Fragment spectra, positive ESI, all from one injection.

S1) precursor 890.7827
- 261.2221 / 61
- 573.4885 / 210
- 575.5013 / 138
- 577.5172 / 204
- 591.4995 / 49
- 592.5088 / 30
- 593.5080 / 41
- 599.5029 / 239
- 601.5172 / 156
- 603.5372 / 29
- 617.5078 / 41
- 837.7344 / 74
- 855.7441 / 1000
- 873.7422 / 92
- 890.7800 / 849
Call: Ion C55H104NO7+, likely [M+NH4]+ of C55H100O7; structure open. Estimated probability 0.99. RT = 555 s.
Annotated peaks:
- 890.7800 C55H104NO7+ (precursor)
- 855.7441 C55H99O6+ loss of H2O + NH3
- 837.7344 C55H97O5+ loss of 2 H2O + NH3
- 601.5172 C39H69O4+
- 591.4995 C37H67O5+
- 577.5172 C37H69O4+
- 575.5013 C37H67O4+
- 573.4885 C37H65O4+
- 261.2221 C18H29O+

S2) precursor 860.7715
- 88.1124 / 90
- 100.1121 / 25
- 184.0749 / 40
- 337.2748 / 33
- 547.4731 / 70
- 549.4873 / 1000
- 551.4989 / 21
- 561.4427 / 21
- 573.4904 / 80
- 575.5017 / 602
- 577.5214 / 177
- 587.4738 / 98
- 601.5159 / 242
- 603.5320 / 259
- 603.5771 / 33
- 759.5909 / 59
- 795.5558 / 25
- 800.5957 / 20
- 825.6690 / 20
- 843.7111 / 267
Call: Level 3: TG 51:3 | C54H98O6 | [M+NH4]+. RT = 579 s.
Annotated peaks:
- 603.5320 C39H71O4+
- 601.5159 C39H69O4+
- 577.5214 C37H69O4+
- 575.5017 C37H67O4+
- 573.4904 C37H65O4+
- 549.4873 C35H65O4+
- 547.4731 C35H63O4+
- 88.1124 C5H14N+

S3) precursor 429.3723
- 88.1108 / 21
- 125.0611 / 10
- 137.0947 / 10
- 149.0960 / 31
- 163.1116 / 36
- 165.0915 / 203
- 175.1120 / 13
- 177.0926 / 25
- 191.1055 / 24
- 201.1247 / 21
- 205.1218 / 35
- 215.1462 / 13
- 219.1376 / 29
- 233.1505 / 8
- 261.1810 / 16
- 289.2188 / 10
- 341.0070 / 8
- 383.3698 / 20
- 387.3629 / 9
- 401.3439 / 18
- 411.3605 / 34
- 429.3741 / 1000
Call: Ion formula C29H49O2+; adduct and structure open. Estimated probability 0.96. RT = 507 s.
Candidates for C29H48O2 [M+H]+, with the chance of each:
- Cc1c(C)c2c(c(C)c1O)CCC(C)(C=CCC(C)CCCC(C)CCCC(C)C)O2 (30%)
- C=C(C)C(CCC(C)CCCC(C)C)CCC1(C)CCc2c(C)c(O)c(C)c(C)c2O1 (7%)
- other (63%)
Annotated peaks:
- 429.3741 C29H49O2+ (precursor)
- 411.3605 C29H47O+ loss of H2O
- 401.3439 C27H45O2+ loss of C2H4
- 387.3629 C27H47O+ loss of C2H2O
- 383.3698 C28H47+ loss of CH2O2
- 289.2188 C19H29O2+
- 219.1376 C14H19O2+
- 205.1218 C13H17O2+
- 177.0926 C11H13O2+
- 175.1120 C12H15O+
- 165.0915 C10H13O2+
- 163.1116 C11H15O+
- 149.0960 C10H13O+
- 125.0611 C7H9O2+

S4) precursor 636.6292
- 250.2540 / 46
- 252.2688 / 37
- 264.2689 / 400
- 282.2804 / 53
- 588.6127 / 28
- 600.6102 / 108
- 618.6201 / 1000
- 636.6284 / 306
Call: Fragments are those of a ceramide. Mass fits Cer 18:1;O2/23:0, C41H81NO3, as [M+H]+. Double-bond positions are not determined. RT = 522 s.
Annotated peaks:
- 636.6284 C41H82NO3+ (precursor)
- 618.6201 C41H80NO2+ loss of H2O
- 600.6102 C41H78NO+ loss of 2 H2O
- 282.2804 C18H36NO+
- 264.2689 C18H34N+
- 250.2540 C17H32N+

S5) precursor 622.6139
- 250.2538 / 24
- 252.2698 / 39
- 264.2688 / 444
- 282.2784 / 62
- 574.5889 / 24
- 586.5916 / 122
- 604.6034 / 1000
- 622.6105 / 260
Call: Fragments are those of a ceramide. Mass fits Cer 18:1;O2/22:0, C40H79NO3, as [M+H]+. Double-bond positions are not determined. RT = 507 s.
Annotated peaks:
- 622.6105 C40H80NO3+ (precursor)
- 604.6034 C40H78NO2+ loss of H2O
- 586.5916 C40H76NO+ loss of 2 H2O
- 282.2784 C18H36NO+
- 264.2688 C18H34N+

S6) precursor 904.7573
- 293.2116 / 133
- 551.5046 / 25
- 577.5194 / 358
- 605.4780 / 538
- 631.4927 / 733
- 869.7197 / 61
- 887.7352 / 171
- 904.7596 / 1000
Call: Level 3: C55H98O8 | [M+NH4]+ | TG 52:4;O2 or isomer. Sum composition; the individual chains are not resolved. RT = 536 s.
Annotated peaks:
- 904.7596 C55H102NO8+ (precursor)
- 887.7352 C55H99O8+ loss of NH3
- 631.4927 C39H67O6+
- 605.4780 C37H65O6+
- 577.5194 C37H69O4+
- 293.2116 C18H29O3+

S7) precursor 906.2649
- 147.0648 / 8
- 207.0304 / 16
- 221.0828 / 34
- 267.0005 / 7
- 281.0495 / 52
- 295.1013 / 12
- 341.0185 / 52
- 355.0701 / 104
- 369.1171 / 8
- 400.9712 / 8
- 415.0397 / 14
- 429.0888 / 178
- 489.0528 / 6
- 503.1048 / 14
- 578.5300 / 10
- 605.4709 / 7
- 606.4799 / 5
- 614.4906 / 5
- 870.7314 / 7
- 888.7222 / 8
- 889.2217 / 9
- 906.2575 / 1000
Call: Unassigned. RT = 558 s

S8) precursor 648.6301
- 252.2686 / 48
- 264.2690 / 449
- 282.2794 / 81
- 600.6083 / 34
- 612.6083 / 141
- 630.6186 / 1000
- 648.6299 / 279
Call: Level 3: Cer 18:1;O2/24:1 | C42H81NO3 | [M+H]+. RT = 506 s.
Annotated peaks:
- 648.6299 C42H82NO3+ (precursor)
- 630.6186 C42H80NO2+ loss of H2O
- 612.6083 C42H78NO+ loss of 2 H2O
- 282.2794 C18H36NO+
- 264.2690 C18H34N+
- 252.2686 C17H34N+

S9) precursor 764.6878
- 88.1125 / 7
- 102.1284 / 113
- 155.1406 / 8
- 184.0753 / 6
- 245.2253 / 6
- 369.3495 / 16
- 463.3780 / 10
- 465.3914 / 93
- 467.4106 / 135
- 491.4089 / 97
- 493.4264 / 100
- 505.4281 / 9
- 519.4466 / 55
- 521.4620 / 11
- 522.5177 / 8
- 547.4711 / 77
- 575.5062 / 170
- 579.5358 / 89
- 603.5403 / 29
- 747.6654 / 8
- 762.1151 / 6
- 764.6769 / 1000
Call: Not annotated. RT = 569 s

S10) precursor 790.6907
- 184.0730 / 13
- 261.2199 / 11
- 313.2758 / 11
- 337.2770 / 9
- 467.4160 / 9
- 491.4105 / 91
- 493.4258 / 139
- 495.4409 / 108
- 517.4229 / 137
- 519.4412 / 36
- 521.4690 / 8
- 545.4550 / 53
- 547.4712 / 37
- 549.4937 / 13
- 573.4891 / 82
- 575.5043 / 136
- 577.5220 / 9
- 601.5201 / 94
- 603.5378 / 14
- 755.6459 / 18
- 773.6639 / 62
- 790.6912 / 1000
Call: Level 3: TG 46:3 | C49H88O6 | [M+NH4]+. Sum composition; the individual chains are not resolved. RT = 579 s.
Annotated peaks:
- 790.6912 C49H92NO6+ (precursor)
- 773.6639 C49H89O6+ loss of NH3
- 603.5378 C39H71O4+
- 601.5201 C39H69O4+
- 577.5220 C37H69O4+
- 575.5043 C37H67O4+
- 573.4891 C37H65O4+
- 547.4712 C35H63O4+
- 545.4550 C35H61O4+
- 519.4412 C33H59O4+
- 517.4229 C33H57O4+
- 495.4409 C31H59O4+
- 493.4258 C31H57O4+
- 491.4105 C31H55O4+
- 313.2758 C19H37O3+
- 261.2199 C18H29O+

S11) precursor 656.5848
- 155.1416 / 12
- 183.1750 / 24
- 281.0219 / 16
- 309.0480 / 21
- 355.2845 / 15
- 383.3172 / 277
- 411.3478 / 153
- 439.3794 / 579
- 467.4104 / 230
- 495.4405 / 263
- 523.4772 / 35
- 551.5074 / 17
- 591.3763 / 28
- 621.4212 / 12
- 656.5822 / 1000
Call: Level 3: TG 36:0 | C39H74O6 | [M+NH4]+. RT = 523 s.
Annotated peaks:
- 656.5822 C39H78NO6+ (precursor)
- 495.4405 C31H59O4+
- 467.4104 C29H55O4+
- 439.3794 C27H51O4+
- 411.3478 C25H47O4+
- 383.3172 C23H43O4+
- 183.1750 C12H23O+

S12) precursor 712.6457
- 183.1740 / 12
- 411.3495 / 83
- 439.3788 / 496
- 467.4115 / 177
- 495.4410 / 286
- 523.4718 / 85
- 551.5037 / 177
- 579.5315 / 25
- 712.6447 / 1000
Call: Level 3: TG 40:0 | C43H82O6 | [M+NH4]+. Only the total of carbons and double bonds is known. RT = 569 s.
Annotated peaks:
- 712.6447 C43H86NO6+ (precursor)
- 579.5315 C37H71O4+
- 551.5037 C35H67O4+
- 523.4718 C33H63O4+
- 495.4410 C31H59O4+
- 467.4115 C29H55O4+
- 439.3788 C27H51O4+
- 411.3495 C25H47O4+

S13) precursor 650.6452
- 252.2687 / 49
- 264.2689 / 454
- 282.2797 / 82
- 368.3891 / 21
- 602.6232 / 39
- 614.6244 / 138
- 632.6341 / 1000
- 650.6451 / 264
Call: Level 3: Cer 18:1;O2/24:0 | C42H83NO3 | [M+H]+. RT = 530 s.
Annotated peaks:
- 650.6451 C42H84NO3+ (precursor)
- 632.6341 C42H82NO2+ loss of H2O
- 614.6244 C42H80NO+ loss of 2 H2O
- 282.2797 C18H36NO+
- 264.2689 C18H34N+
- 252.2687 C17H34N+

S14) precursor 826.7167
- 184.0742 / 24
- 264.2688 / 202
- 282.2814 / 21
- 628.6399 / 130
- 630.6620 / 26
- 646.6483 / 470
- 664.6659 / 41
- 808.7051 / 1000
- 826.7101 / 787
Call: Ion C49H96NO8+, likely [M+H]+ of C49H95NO8; structure open. Estimated probability 0.99. RT = 511 s.
Annotated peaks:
- 826.7101 C49H96NO8+ (precursor)
- 808.7051 C49H94NO7+ loss of H2O
- 664.6659 C43H86NO3+
- 646.6483 C43H84NO2+
- 628.6399 C43H82NO+
- 264.2688 C18H34N+

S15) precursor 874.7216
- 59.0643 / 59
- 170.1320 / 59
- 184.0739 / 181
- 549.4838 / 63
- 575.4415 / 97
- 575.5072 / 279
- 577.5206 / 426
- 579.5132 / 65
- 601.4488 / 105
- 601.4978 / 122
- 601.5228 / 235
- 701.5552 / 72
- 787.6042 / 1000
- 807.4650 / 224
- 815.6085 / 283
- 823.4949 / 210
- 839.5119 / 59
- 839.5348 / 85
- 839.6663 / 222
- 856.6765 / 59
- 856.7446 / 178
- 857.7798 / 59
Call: Unknown. RT = 524 s

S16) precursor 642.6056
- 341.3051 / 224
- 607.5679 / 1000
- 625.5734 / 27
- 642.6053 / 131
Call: Lipid: DG 18:0_18:0 (C39H76O5, [M+NH4]+). Branching and the place of the chain on the backbone are not determined. RT = 530 s.
Annotated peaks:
- 642.6053 C39H80NO5+ (precursor)
- 607.5679 C39H75O4+ loss of H2O + NH3
- 341.3051 C21H41O3+

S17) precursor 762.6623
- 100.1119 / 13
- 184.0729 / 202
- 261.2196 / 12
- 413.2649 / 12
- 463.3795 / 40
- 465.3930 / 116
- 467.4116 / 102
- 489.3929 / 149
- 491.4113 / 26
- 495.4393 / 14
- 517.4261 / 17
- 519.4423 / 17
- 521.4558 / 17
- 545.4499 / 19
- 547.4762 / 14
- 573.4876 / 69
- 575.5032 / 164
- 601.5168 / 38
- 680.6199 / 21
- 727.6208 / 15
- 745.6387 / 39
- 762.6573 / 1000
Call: [M+NH4]+ of TG 44:3, C47H84O6 (rule-based lipid annotation). Only the total of carbons and double bonds is known. RT = 562 s.
Annotated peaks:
- 762.6573 C47H88NO6+ (precursor)
- 745.6387 C47H85O6+ loss of NH3
- 727.6208 C47H83O5+ loss of H2O + NH3
- 680.6199 C42H82NO5+ loss of C5H6O
- 601.5168 C39H69O4+
- 575.5032 C37H67O4+
- 573.4876 C37H65O4+
- 547.4762 C35H63O4+
- 521.4558 C33H61O4+
- 519.4423 C33H59O4+
- 517.4261 C33H57O4+
- 495.4393 C31H59O4+
- 491.4113 C31H55O4+
- 489.3929 C31H53O4+
- 467.4116 C29H55O4+
- 465.3930 C29H53O4+
- 463.3795 C29H51O4+
- 100.1119 C6H14N+

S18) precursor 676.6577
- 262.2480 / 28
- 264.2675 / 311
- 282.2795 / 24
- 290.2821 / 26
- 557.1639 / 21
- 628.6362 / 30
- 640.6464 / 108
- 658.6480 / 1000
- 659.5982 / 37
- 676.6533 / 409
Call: Level 3: Cer 18:1;O2/26:1 | C44H85NO3 | [M+H]+. Double-bond positions are not determined. RT = 535 s.
Annotated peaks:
- 676.6533 C44H86NO3+ (precursor)
- 658.6480 C44H84NO2+ loss of H2O
- 264.2675 C18H34N+

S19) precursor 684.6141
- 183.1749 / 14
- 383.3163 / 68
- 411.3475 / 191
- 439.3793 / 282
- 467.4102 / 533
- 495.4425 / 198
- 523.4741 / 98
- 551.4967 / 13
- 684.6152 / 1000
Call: triacylglycerol; TG 38:0; C41H78O6; [M+NH4]+. Sum composition; the individual chains are not resolved. RT = 546 s.
Annotated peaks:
- 684.6152 C41H82NO6+ (precursor)
- 523.4741 C33H63O4+
- 495.4425 C31H59O4+
- 467.4102 C29H55O4+
- 439.3793 C27H51O4+
- 411.3475 C25H47O4+
- 383.3163 C23H43O4+

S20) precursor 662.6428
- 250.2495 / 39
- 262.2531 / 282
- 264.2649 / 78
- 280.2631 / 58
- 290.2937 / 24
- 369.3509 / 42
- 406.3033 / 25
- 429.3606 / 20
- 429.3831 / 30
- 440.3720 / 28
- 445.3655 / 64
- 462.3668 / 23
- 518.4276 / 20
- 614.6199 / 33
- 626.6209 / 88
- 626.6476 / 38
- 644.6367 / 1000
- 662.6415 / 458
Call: Ion C43H84NO3+, likely [M+H]+ of C43H83NO3; structure open. Estimated probability 0.96. RT = 523 s.
Annotated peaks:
- 662.6415 C43H84NO3+ (precursor)
- 644.6367 C43H82NO2+ loss of H2O
- 626.6209 C43H80NO+ loss of 2 H2O
- 280.2631 C18H34NO+
- 262.2531 C18H32N+

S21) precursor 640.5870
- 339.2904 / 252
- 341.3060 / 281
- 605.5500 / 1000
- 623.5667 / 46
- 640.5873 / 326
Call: diacylglycerol; DG 18:0_18:1; C39H74O5; [M+NH4]+. Chain lengths come from the fragments; sn-positions and double-bond positions are open. RT = 507 s.
Annotated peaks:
- 640.5873 C39H78NO5+ (precursor)
- 605.5500 C39H73O4+ loss of H2O + NH3
- 341.3060 C21H41O3+
- 339.2904 C21H39O3+

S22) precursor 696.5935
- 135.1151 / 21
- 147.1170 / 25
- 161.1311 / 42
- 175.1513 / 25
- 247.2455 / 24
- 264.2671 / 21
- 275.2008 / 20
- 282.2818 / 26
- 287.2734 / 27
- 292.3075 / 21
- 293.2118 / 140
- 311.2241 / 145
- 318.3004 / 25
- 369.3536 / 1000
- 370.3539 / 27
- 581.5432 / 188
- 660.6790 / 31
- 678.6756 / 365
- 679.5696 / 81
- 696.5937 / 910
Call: Ion C45H78NO4+, likely [M+NH4]+ of C45H74O4; structure open. Estimated probability 0.94. RT = 543 s.
Annotated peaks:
- 696.5937 C45H78NO4+ (precursor)
- 679.5696 C45H75O4+ loss of NH3
- 369.3536 C27H45+
- 311.2241 C18H31O4+
- 293.2118 C18H29O3+

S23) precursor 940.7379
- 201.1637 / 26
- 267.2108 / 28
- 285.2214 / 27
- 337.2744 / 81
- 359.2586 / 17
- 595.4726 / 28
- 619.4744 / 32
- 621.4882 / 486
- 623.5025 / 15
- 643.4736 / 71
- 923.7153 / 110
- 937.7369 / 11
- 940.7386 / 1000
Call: Lipid: TG 58:12 (C61H94O6, [M+NH4]+). RT = 572 s.
Annotated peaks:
- 940.7386 C61H98NO6+ (precursor)
- 923.7153 C61H95O6+ loss of NH3
- 643.4736 C43H63O4+
- 621.4882 C41H65O4+
- 619.4744 C41H63O4+
- 595.4726 C39H63O4+
- 337.2744 C21H37O3+
- 285.2214 C20H29O+
- 267.2108 C20H27+
- 201.1637 C15H21+

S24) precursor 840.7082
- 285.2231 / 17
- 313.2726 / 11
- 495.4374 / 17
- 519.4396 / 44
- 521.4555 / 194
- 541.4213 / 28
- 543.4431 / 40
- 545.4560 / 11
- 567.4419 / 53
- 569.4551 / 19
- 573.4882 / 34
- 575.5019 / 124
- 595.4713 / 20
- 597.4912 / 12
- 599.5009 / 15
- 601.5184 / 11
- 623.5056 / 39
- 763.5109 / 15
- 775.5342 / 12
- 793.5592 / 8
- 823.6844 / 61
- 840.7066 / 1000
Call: Level 3: TG 50:6 | C53H90O6 | [M+NH4]+. Sum composition; the individual chains are not resolved. RT = 579 s.
Annotated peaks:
- 840.7066 C53H94NO6+ (precursor)
- 823.6844 C53H91O6+ loss of NH3
- 623.5056 C41H67O4+
- 601.5184 C39H69O4+
- 599.5009 C39H67O4+
- 597.4912 C39H65O4+
- 595.4713 C39H63O4+
- 575.5019 C37H67O4+
- 573.4882 C37H65O4+
- 569.4551 C37H61O4+
- 567.4419 C37H59O4+
- 545.4560 C35H61O4+
- 543.4431 C35H59O4+
- 521.4555 C33H61O4+
- 519.4396 C33H59O4+
- 313.2726 C19H37O3+
- 285.2231 C20H29O+

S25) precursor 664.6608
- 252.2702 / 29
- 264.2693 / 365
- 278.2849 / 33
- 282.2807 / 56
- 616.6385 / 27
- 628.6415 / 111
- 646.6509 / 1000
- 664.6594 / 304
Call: [M+H]+ of Cer 18:1;O2/25:0, C43H85NO3 (rule-based lipid annotation). Double-bond positions are not determined. RT = 543 s.
Annotated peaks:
- 664.6594 C43H86NO3+ (precursor)
- 646.6509 C43H84NO2+ loss of H2O
- 628.6415 C43H82NO+ loss of 2 H2O
- 282.2807 C18H36NO+
- 264.2693 C18H34N+

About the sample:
Sample origin: Rattus norvegicus
Material: plasma
Method: RP LC-QTOF
Title: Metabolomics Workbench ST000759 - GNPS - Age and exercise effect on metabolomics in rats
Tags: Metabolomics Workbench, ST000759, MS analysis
